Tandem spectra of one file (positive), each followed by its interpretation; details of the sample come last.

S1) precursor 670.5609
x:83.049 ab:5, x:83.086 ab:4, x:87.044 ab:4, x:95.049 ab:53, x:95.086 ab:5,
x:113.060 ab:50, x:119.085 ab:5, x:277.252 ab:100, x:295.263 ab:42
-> Formula C39H75NO7 ([M+H]+), rings plus double bonds: 3. No structure assigned. It comes off at 13.9 min.
Peak assignments: m/z 83.049 C5H7O+; m/z 95.049 C6H7O+; m/z 95.086 C7H11+; m/z 113.060 C6H9O2+; m/z 119.085 C9H11+; m/z 277.252 C19H33O+; m/z 295.263 C19H35O2+

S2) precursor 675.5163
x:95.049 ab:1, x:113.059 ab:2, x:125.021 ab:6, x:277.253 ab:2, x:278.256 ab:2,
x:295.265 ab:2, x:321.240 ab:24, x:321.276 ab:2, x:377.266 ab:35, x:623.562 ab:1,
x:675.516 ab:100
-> Unassigned. It comes off at 13.9 min.

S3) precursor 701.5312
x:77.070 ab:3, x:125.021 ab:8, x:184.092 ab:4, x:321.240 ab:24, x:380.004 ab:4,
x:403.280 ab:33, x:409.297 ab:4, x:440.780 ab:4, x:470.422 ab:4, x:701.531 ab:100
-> Unknown. It comes off at 13.9 min.

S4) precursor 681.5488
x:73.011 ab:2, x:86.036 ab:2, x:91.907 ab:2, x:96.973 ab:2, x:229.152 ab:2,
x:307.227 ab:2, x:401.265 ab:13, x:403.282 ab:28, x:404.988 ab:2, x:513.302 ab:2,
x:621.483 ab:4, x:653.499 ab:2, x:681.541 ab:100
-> Unknown. It comes off at 14.1 min.

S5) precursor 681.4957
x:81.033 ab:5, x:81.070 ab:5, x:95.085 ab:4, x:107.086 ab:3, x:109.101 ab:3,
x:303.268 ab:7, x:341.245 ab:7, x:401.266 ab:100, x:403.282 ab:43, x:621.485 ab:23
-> No confident match or formula. It comes off at 14.2 min.

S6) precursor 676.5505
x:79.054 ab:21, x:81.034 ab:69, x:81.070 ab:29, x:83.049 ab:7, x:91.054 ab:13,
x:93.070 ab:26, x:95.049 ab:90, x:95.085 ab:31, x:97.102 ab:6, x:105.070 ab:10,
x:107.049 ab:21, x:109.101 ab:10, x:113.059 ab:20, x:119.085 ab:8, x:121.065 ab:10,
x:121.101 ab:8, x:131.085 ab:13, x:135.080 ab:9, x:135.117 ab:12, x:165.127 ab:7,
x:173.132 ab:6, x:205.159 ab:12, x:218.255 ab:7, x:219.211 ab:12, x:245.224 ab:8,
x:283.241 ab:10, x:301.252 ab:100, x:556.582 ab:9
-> Formula C41H70O6 ([M+NH4]+), rings plus double bonds: 7. No structure assigned. It comes off at 14.2 min.
Peak assignments: m/z 79.054 C6H7+; m/z 81.034 C5H5O+; m/z 81.070 C6H9+; m/z 83.049 C5H7O+; m/z 91.054 C7H7+; m/z 93.070 C7H9+; m/z 95.049 C6H7O+; m/z 95.085 C7H11+; m/z 97.102 C7H13+; m/z 105.070 C8H9+; m/z 107.049 C7H7O+; m/z 109.101 C8H13+; m/z 113.059 C6H9O2+; m/z 119.085 C9H11+; m/z 121.065 C8H9O+; m/z 131.085 C10H11+; m/z 135.080 C9H11O+; m/z 165.127 C11H17O+; m/z 173.132 C13H17+; m/z 205.159 C14H21O+; m/z 219.211 C16H27+; m/z 283.241 C21H31+; m/z 301.252 C21H33O+

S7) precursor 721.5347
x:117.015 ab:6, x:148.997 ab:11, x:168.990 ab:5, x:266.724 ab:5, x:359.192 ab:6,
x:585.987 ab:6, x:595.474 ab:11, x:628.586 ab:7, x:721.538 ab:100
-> Unknown. It comes off at 14.3 min.

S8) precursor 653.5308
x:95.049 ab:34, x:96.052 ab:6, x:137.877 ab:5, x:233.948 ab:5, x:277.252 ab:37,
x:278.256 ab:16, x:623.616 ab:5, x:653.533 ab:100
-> No annotation. It comes off at 14.7 min.

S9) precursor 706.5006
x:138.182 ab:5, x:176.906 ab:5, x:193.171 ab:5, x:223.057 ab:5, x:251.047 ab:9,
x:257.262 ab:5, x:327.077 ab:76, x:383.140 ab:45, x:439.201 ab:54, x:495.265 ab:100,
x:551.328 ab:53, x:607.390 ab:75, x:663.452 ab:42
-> Unknown. It comes off at 14.9 min.

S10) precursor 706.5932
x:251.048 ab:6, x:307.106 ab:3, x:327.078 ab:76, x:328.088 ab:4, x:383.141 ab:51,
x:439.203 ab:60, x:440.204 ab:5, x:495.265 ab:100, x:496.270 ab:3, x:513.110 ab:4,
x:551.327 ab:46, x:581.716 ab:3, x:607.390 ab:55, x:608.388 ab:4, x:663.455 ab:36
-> Unassigned. It comes off at 14.9 min.

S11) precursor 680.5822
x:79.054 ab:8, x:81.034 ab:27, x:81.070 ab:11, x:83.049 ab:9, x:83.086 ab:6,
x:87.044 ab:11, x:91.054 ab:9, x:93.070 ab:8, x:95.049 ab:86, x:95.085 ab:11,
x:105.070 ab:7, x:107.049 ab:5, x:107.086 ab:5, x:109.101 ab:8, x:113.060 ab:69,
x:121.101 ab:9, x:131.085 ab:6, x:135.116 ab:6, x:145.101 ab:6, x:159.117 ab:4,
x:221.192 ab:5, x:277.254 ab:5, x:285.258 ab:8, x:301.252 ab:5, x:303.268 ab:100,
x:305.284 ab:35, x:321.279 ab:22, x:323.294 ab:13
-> Tentative composition C41H78NO6+. Another ion of the same compound would help confirm this. It comes off at 15.7 min.
Peak assignments: m/z 79.054 C6H7+; m/z 81.034 C5H5O+; m/z 81.070 C6H9+; m/z 83.049 C5H7O+; m/z 83.086 C6H11+; m/z 87.044 C4H7O2+; m/z 91.054 C7H7+; m/z 93.070 C7H9+; m/z 95.049 C6H7O+; m/z 95.085 C7H11+; m/z 105.070 C8H9+; m/z 107.049 C7H7O+; m/z 107.086 C8H11+; m/z 109.101 C8H13+; m/z 113.060 C6H9O2+; m/z 131.085 C10H11+; m/z 145.101 C11H13+; m/z 159.117 C12H15+; m/z 285.258 C21H33+; m/z 301.252 C21H33O+; m/z 303.268 C21H35O+; m/z 305.284 C21H37O+; m/z 321.279 C21H37O2+; m/z 323.294 C21H39O2+

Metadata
Listed for the study as a whole: Homo sapiens, Solanum lycopersicum
Instrument: Q Exactive
Sample: material: mixture of extracts; method: C18-RTshift chromatography, positive mode, Q Exactive; extract: 70/30 methanol/water, SPE; group: mixture percent fecal 1_fecal 2_tomato_serum: 75_0_0_25
Data set: Gradient benchmark dataset for ordination methods (q-Orbitrap data only)
